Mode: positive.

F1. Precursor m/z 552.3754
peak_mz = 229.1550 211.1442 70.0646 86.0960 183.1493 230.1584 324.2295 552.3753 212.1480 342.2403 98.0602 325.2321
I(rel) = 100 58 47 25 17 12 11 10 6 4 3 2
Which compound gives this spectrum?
C28H50N5O6+; most likely C28H49N5O6 as [M+H]+. No structure assigned. Class: Carboxylic acids and derivatives. Estimated probability 0.96. RT = 10.0 min.
Annotated peaks: 70.0646 = C4H8N+; 86.0960 = C5H12N+; 183.1493 = C10H19N2O+; 211.1442 = C11H19N2O2+; 229.1550 = C11H21N2O3+; 552.3753 = precursor
Candidates for C28H49N5O6 [M+H]+, with the chance of each: 0.33 CC(C)CC(N)C(=O)N1CCCC1C(=O)NC(CC(C)C)C(=O)N1CCCC1C(=O)NC(CC(C)C)C(=O)O; 0.10 CCC(C)C(N)C(=O)N1CCCC1C(=O)NC(C(=O)N1CCCC1C(=O)NC(C(=O)O)C(C)CC)C(C)CC (in silico); 0.57 none of these

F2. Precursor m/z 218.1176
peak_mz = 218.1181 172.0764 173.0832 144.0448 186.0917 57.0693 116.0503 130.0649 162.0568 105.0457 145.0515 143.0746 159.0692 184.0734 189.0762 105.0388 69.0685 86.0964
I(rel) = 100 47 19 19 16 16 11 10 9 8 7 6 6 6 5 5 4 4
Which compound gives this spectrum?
C13H16NO2+; most likely C13H15NO2 as [M+H]+. No structure assigned. Estimated probability 0.94. RT = 9.9 min.
Annotated peaks: 57.0693 = C4H9+ loss of C9H7NO2; 86.0964 = C5H12N+ loss of C8H4O2; 116.0503 = C8H6N+ loss of C5H10O2; 130.0649 = C9H8N+ loss of C4H8O2; 144.0448 = C9H6NO+ loss of C4H10O; 145.0515 = C9H7NO+•; 172.0764 = C11H10NO+ loss of C2H6O; 173.0832 = C11H11NO+•; 186.0917 = C12H12NO+ loss of CH4O; 218.1181 = precursor
Candidates for C13H15NO2 [M+H]+, with the chance of each: 0.10 3-tert-butyl-2-hydroxyisoquinolin-1-one, CC(C)(C)c1cc2ccccc2c(=O)n1O; 0.90 none of these

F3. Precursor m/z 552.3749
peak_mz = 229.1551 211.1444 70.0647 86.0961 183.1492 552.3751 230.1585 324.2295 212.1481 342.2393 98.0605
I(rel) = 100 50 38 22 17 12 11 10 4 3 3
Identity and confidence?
C28H50N5O6+; most likely C28H49N5O6 as [M+H]+. No structure assigned. Class: Carboxylic acids and derivatives. Estimated probability 0.97. RT = 9.9 min.
Annotated peaks: 70.0647 = C4H8N+; 86.0961 = C5H12N+; 183.1492 = C10H19N2O+; 211.1444 = C11H19N2O2+; 229.1551 = C11H21N2O3+; 552.3751 = precursor
Candidates for C28H49N5O6 [M+H]+, with the chance of each: 0.33 CC(C)CC(N)C(=O)N1CCCC1C(=O)NC(CC(C)C)C(=O)N1CCCC1C(=O)NC(CC(C)C)C(=O)O; 0.10 CCC(C)C(N)C(=O)N1CCCC1C(=O)NC(C(=O)N1CCCC1C(=O)NC(C(=O)O)C(C)CC)C(C)CC (in silico); 0.57 none of these

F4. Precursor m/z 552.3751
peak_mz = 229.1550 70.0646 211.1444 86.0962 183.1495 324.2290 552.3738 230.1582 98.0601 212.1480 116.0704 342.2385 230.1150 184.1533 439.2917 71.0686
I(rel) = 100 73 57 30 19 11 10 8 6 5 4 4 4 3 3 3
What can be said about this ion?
C28H50N5O6+; most likely C28H49N5O6 as [M+H]+. No structure assigned. Class: Carboxylic acids and derivatives. Estimated probability 0.93. RT = 9.9 min.
Annotated peaks: 70.0646 = C4H8N+; 86.0962 = C5H12N+; 98.0601 = C5H8NO+; 183.1495 = C10H19N2O+; 211.1444 = C11H19N2O2+; 229.1550 = C11H21N2O3+; 324.2290 = C17H30N3O3+; 552.3738 = precursor
Candidates for C28H49N5O6 [M+H]+, with the chance of each: 0.23 CC(C)CC(N)C(=O)N1CCCC1C(=O)NC(CC(C)C)C(=O)N1CCCC1C(=O)NC(CC(C)C)C(=O)O; 0.08 CCC(C)C(N)C(=O)N1CCCC1C(=O)NC(C(=O)N1CCCC1C(=O)NC(C(=O)O)C(C)CC)C(C)CC (in silico); 0.69 none of these

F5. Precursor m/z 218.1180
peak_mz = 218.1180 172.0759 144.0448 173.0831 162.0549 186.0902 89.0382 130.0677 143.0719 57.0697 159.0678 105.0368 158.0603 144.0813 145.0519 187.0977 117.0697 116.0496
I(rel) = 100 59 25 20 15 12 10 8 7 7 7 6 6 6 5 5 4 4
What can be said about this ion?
C13H16NO2+; most likely C13H15NO2 as [M+H]+. No structure assigned. Estimated probability 0.94. RT = 9.9 min.
Annotated peaks: 57.0697 = C4H9+ loss of C9H7NO2; 89.0382 = C7H5+ loss of C6H11NO2; 116.0496 = C8H6N+ loss of C5H10O2; 117.0697 = C9H9+ loss of C4H7NO2; 144.0448 = C9H6NO+ loss of C4H10O; 144.0813 = C10H10N+ loss of C3H6O2; 158.0603 = C10H8NO+ loss of C3H8O; 159.0678 = C10H9NO+•; 162.0549 = C9H8NO2+ loss of C4H8; 172.0759 = C11H10NO+ loss of C2H6O; 173.0831 = C11H11NO+•; 218.1180 = precursor
Candidates for C13H15NO2 [M+H]+, with the chance of each: 0.10 3-tert-butyl-2-hydroxyisoquinolin-1-one, CC(C)(C)c1cc2ccccc2c(=O)n1O; 0.90 none of these

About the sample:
Sample origin: Pseudomonas aeruginosa
Mass spectrometer: timsTOF Pro
Preparation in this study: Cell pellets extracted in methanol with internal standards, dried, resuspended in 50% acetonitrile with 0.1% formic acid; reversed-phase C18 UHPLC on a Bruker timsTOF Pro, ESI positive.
Material: bacterial cell pellet
Time: grown to OD600 about 2
Method: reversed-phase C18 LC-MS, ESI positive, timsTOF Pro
Extract: methanol
Medium: LB medium
Strain: isolate F2030
Dataset: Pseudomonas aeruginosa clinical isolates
